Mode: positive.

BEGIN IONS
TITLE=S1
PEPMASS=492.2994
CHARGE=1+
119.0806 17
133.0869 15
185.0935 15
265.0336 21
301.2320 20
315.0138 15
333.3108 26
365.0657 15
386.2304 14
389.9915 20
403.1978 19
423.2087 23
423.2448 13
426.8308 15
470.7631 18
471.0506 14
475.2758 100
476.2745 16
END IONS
Formula only (level 4): ion C27H40F2N3O3+; adduct uncertain. Elutes at 2.4 min.
Peak assignments: 119.0806: C4H11N2O2+ | 185.0935: C8H13N2O3+ | 386.2304: C24H30F2NO+ | 423.2448: C23H33F2N2O3+ (C4H7N lost) | 475.2758: C27H37F2N2O3+ (NH3 lost) | 476.2745: C26H36F2N3O3+ (CH4 lost)

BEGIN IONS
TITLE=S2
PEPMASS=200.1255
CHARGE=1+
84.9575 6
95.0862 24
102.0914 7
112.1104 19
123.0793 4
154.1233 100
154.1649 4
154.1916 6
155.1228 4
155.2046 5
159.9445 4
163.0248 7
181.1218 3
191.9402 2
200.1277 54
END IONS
Ion C10H18NO3+, likely [M+H]+ of C10H17NO3; structure open. Class: Carboxylic acids and derivatives. Elutes at 2.0 min.
Candidates for C10H17NO3 [M+H]+, with the chance of each: 4-(acetamidomethyl)cyclohexane-1-carboxylic acid, CC(=O)NCC1CCC(C(=O)O)CC1, p=0.27 | 1-acetamido-4-methylcyclohexane-1-carboxylic acid, CC(=O)NC1(C(=O)O)CCC(C)CC1, p=0.07 | 2-acetamido-2-cyclohexylacetic acid, CC(=O)NC(C(=O)O)C1CCCCC1, p=0.06 | not listed, p=0.60
Peak assignments: 95.0862: C7H11+ | 102.0914: C5H12NO+ (C5H6O2 lost) | 112.1104: C7H14N+ (C3H4O3 lost) | 123.0793: C8H11O+ (C2H7NO2 lost) | 154.1233: C9H16NO+ (CH2O2 lost) | 200.1277: C10H18NO3+ precursor

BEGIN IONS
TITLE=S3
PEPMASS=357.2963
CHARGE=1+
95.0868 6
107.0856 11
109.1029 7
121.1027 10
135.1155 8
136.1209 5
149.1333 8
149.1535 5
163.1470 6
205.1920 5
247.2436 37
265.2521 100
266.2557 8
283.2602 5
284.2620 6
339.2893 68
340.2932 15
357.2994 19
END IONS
Ion C21H41O4+, likely [M+H]+ of C21H40O4; structure open. Class: Glycerolipids. Elutes at 7.3 min.
Peak assignments: 95.0868: C7H11+ | 107.0856: C8H11+ | 109.1029: C8H13+ | 121.1027: C9H13+ | 135.1155: C10H15+ | 149.1333: C11H17+ | 163.1470: C12H19+ | 247.2436: C18H31+ | 265.2521: C18H33O+ (C3H8O3 lost) | 283.2602: C18H35O2+ (C3H6O2 lost) | 339.2893: C21H39O3+ (H2O lost) | 357.2994: C21H41O4+ precursor

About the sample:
Species: Homo sapiens
MS platform: maXis
Study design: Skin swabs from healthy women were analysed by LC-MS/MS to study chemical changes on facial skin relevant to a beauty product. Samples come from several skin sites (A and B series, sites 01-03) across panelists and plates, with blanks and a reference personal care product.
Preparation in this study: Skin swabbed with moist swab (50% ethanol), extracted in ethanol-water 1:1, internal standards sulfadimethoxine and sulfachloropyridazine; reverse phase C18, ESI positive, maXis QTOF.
Extract: ethanol-water 1:1
Material: facial skin swab
Clinical group: healthy
Method: C18 reverse phase, ESI positive, maXis
Project: Shiseido skin samples
Tags: skin, beauty products
MassIVE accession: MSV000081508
